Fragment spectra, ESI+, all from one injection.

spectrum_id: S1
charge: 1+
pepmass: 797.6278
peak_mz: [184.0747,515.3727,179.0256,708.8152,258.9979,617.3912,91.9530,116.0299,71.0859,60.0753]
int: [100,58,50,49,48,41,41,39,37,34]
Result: No confident match or formula. It comes off at 965 s. Energy setting: 27.5.

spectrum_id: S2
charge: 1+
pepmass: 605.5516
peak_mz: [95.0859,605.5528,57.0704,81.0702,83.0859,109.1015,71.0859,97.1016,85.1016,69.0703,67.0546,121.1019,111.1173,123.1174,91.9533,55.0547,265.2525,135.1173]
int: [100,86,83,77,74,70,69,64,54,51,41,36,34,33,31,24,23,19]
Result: C39H73O4+; most likely C39H74O5 as [M+H-H2O]+. No structure assigned. It comes off at 982 s. Energy setting: 27.5.
Peak assignments: m/z 605.5528 precursor; m/z 265.2525 C18H33O+; m/z 135.1173 C10H15+; m/z 123.1174 C9H15+; m/z 121.1019 C9H13+; m/z 111.1173 C8H15+; m/z 109.1015 C8H13+; m/z 97.1016 C7H13+; m/z 95.0859 C7H11+; m/z 85.1016 C6H13+; m/z 83.0859 C6H11+; m/z 81.0702 C6H9+; m/z 71.0859 C5H11+; m/z 69.0703 C5H9+; m/z 67.0546 C5H7+; m/z 57.0704 C4H9+; m/z 55.0547 C4H7+

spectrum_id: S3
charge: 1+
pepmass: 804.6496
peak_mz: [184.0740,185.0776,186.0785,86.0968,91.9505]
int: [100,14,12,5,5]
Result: Fragments are those of a phosphatidylcholine. Mass fits PC 37:0, C45H90NO8P, as [M+H]+. Sum composition; the individual chains are not resolved. It comes off at 956 s. Energy setting: 27.5.
Peak assignments: m/z 184.0740 C5H15NO4P+; m/z 86.0968 C5H12N+

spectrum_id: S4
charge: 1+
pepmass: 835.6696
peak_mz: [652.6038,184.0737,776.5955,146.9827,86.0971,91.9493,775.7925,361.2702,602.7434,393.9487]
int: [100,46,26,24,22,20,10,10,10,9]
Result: C47H93N2NaO6P+; most likely C47H93N2O6P as [M+Na]+. No structure assigned. It comes off at 971 s. Energy setting: 27.5.
Peak assignments: m/z 776.5955 C44H84NNaO6P+; m/z 146.9827 C2H5NaO4P+; m/z 86.0971 C5H12N+

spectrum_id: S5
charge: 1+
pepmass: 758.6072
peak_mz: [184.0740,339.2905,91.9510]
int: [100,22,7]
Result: Composition C43H85NO7P+; not identified further. Class: Glycerophospholipids. It comes off at 977 s. Energy setting: 27.5.
Peak assignments: m/z 339.2905 C21H39O3+; m/z 184.0740 C5H15NO4P+

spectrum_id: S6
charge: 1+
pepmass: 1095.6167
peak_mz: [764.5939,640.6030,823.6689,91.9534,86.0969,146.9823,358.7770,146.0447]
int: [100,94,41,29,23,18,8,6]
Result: Unassigned. It comes off at 961 s. Energy setting: 27.5.

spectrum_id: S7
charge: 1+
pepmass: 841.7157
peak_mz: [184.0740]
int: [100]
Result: Fragments are those of a sphingomyelin. Mass fits SM 44:2;O2, C49H97N2O6P, as [M+H]+. Sum composition; the individual chains are not resolved. It comes off at 993 s. Energy setting: 27.5.
Peak assignments: m/z 184.0740 C5H15NO4P+

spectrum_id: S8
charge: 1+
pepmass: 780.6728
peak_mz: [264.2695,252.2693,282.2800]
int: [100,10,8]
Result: C47H90NO7+; most likely C47H91NO8 as [M+H-H2O]+. No structure assigned. It comes off at 976 s. Energy setting: 27.5.
Peak assignments: m/z 282.2800 C18H36NO+; m/z 264.2695 C18H34N+; m/z 252.2693 C17H34N+

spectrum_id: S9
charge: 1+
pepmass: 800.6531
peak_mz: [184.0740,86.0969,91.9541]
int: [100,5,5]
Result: Level 3: PC O-38:2 | C46H90NO7P | [M+H]+. Sum composition; the individual chains are not resolved. It comes off at 968 s. Energy setting: 27.5.
Peak assignments: m/z 184.0740 C5H15NO4P+; m/z 86.0969 C5H12N+

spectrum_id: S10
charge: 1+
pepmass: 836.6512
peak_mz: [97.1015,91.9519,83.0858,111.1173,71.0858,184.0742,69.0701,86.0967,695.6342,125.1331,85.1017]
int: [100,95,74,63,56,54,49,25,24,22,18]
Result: The ion is best explained as C49H91NO7P+. It comes off at 993 s. Energy setting: 27.5.
Peak assignments: m/z 695.6342 C47H83O3+; m/z 184.0742 C5H15NO4P+; m/z 125.1331 C9H17+; m/z 111.1173 C8H15+; m/z 97.1015 C7H13+; m/z 86.0967 C5H12N+; m/z 85.1017 C6H13+; m/z 83.0858 C6H11+; m/z 71.0858 C5H11+; m/z 69.0701 C5H9+

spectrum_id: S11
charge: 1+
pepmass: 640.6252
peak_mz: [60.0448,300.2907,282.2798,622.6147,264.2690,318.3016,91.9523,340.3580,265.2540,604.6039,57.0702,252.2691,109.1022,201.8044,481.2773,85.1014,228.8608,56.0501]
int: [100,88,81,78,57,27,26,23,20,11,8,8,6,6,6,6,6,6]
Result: C40H82NO4+; most likely C40H81NO4 as [M+H]+. No structure assigned. It comes off at 956 s. Energy setting: 27.5.
Peak assignments: m/z 622.6147 C40H80NO3+; m/z 604.6039 C40H78NO2+; m/z 340.3580 C22H46NO+; m/z 318.3016 C18H40NO3+; m/z 300.2907 C18H38NO2+; m/z 282.2798 C18H36NO+; m/z 265.2540 C18H33O+; m/z 264.2690 C18H34N+; m/z 252.2691 C17H34N+; m/z 109.1022 C8H13+; m/z 85.1014 C6H13+; m/z 60.0448 C2H6NO+; m/z 57.0702 C4H9+; m/z 56.0501 C3H6N+

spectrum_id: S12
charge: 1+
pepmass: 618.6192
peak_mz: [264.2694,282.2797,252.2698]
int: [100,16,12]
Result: Head-group and chain ions give ceramide: Cer 18:1;O2/23:0, C41H81NO3, [M+H-H2O]+. It comes off at 976 s. Energy setting: 27.5.
Peak assignments: m/z 282.2797 C18H36NO+; m/z 264.2694 C18H34N+; m/z 252.2698 C17H34N+

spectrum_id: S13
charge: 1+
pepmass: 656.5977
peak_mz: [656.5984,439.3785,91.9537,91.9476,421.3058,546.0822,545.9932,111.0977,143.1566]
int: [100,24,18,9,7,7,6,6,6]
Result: Unassigned. It comes off at 979 s. Energy setting: 27.5.

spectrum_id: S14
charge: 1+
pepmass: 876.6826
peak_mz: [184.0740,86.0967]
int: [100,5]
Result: Level 3: PC O-44:6 | C52H94NO7P | [M+H]+. Only the total of carbons and double bonds is known. It comes off at 970 s. Energy setting: 27.5.
Peak assignments: m/z 184.0740 C5H15NO4P+; m/z 86.0967 C5H12N+

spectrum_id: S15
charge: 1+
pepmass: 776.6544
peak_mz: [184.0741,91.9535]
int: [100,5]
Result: [M+H]+ of PC O-36:0, C44H90NO7P (rule-based lipid annotation). It comes off at 977 s. Energy setting: 27.5.
Peak assignments: m/z 184.0741 C5H15NO4P+

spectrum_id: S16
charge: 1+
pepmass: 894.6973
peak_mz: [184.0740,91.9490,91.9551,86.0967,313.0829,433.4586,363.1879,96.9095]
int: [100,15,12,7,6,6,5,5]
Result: Fragments are those of a phosphatidylcholine. Mass fits PC 44:4, C52H96NO8P, as [M+H]+. Only the total of carbons and double bonds is known. It comes off at 958 s. Energy setting: 27.5.
Peak assignments: m/z 313.0829 C14H18O6P+; m/z 184.0740 C5H15NO4P+; m/z 86.0967 C5H12N+

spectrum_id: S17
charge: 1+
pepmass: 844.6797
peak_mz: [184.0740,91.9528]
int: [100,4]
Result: Level 3: PC 40:1 | C48H94NO8P | [M+H]+. Only the total of carbons and double bonds is known. It comes off at 993 s. Energy setting: 27.5.
Peak assignments: m/z 184.0740 C5H15NO4P+

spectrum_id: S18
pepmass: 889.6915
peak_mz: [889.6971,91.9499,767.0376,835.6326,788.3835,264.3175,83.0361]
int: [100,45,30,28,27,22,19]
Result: Unknown. It comes off at 984 s. Energy setting: 27.5.

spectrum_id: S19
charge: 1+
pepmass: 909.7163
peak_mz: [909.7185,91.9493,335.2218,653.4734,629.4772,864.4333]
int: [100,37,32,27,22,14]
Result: Unknown. It comes off at 979 s. Energy setting: 27.5.

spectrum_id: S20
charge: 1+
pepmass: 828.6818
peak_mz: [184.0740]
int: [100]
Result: ether phosphatidylcholine; PC O-40:2; C48H94NO7P; [M+H]+. Sum composition; the individual chains are not resolved. It comes off at 982 s. Energy setting: 27.5.
Peak assignments: m/z 184.0740 C5H15NO4P+

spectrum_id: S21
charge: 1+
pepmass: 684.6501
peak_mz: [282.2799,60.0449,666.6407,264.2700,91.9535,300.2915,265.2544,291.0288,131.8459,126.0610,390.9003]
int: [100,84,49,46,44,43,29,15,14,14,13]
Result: C42H86NO5+; most likely C42H85NO5 as [M+H]+. No structure assigned. Class: Sphingolipids. It comes off at 962 s. Energy setting: 27.5.
Peak assignments: m/z 666.6407 C42H84NO4+; m/z 300.2915 C18H38NO2+; m/z 282.2799 C18H36NO+; m/z 265.2544 C18H33O+; m/z 264.2700 C18H34N+; m/z 60.0449 C2H6NO+

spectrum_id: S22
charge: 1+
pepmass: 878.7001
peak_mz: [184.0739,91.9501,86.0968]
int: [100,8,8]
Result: Lipid: PC O-44:5 (C52H96NO7P, [M+H]+). It comes off at 958 s. Energy setting: 27.5.
Peak assignments: m/z 184.0739 C5H15NO4P+; m/z 86.0968 C5H12N+

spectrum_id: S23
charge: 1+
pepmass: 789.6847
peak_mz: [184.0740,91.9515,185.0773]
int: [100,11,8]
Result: [M+H]+ of SM 40:0;O2, C45H93N2O6P (rule-based lipid annotation). It comes off at 971 s. Energy setting: 27.5.
Peak assignments: m/z 184.0740 C5H15NO4P+

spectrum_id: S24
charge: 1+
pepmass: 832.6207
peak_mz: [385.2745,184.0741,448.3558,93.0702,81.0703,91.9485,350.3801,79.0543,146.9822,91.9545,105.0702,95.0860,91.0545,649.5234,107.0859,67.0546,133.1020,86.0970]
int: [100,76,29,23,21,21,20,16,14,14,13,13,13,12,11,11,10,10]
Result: Composition C49H87NO7P+; not identified further. Class: Glycerophospholipids. It comes off at 967 s. Energy setting: 27.5.
Peak assignments: m/z 350.3801 C24H48N+; m/z 184.0741 C5H15NO4P+; m/z 133.1020 C10H13+; m/z 107.0859 C8H11+; m/z 105.0702 C8H9+; m/z 95.0860 C7H11+; m/z 93.0702 C7H9+; m/z 91.0545 C7H7+; m/z 86.0970 C5H12N+; m/z 81.0703 C6H9+; m/z 79.0543 C6H7+; m/z 67.0546 C5H7+

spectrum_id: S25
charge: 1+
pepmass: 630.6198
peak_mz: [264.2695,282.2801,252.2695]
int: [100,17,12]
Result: Fragments are those of a ceramide. Mass fits Cer 18:1;O2/24:1, C42H81NO3, as [M+H-H2O]+. It comes off at 989 s. Energy setting: 27.5.
Peak assignments: m/z 282.2801 C18H36NO+; m/z 264.2695 C18H34N+; m/z 252.2695 C17H34N+

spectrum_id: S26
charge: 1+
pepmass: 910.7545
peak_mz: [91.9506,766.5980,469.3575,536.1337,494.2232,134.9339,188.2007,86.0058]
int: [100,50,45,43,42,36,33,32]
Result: Unassigned. It comes off at 958 s. Energy setting: 27.5.

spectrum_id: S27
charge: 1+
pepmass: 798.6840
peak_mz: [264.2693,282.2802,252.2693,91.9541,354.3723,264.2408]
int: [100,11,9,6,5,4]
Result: [M+H]+ of HexCer 18:1;O2/23:0, C47H91NO8 (rule-based lipid annotation). It comes off at 976 s. Energy setting: 27.5.
Peak assignments: m/z 354.3723 C23H48NO+; m/z 282.2802 C18H36NO+; m/z 264.2693 C18H34N+; m/z 252.2693 C17H34N+

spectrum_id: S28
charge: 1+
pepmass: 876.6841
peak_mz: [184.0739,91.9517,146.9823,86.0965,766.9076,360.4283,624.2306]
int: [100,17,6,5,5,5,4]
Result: C52H95NO7P+; most likely C52H94NO7P as [M+H]+. No structure assigned. It comes off at 991 s. Energy setting: 27.5.
Peak assignments: m/z 184.0739 C5H15NO4P+; m/z 86.0965 C5H12N+

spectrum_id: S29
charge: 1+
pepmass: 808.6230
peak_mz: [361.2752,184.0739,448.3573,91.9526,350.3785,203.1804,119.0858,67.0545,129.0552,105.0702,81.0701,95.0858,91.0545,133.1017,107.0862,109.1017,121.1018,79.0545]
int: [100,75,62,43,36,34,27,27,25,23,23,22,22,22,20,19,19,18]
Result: Lipid PE O-42:5 (C47H86NO7P, [M+H]+); chains and positions are not fixed. It comes off at 987 s. Energy setting: 27.5.
Peak assignments: m/z 448.3573 C24H51NO4P+; m/z 361.2752 C23H37O3+; m/z 350.3785 C24H48N+; m/z 203.1804 C15H23+; m/z 184.0739 C5H15NO4P+; m/z 133.1017 C10H13+; m/z 129.0552 C6H9O3+; m/z 121.1018 C9H13+; m/z 119.0858 C9H11+; m/z 109.1017 C8H13+; m/z 107.0862 C8H11+; m/z 105.0702 C8H9+; m/z 95.0858 C7H11+; m/z 91.0545 C7H7+; m/z 81.0701 C6H9+; m/z 79.0545 C6H7+; m/z 67.0545 C5H7+

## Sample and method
Species: Mus musculus
MS platform: Thermo Q Exactive Orbitrap
Material: blood plasma
Treatment: dimethyl fumarate
Medium: control diet
Sample: diet: ctrl; sample source: Plasma
Dataset: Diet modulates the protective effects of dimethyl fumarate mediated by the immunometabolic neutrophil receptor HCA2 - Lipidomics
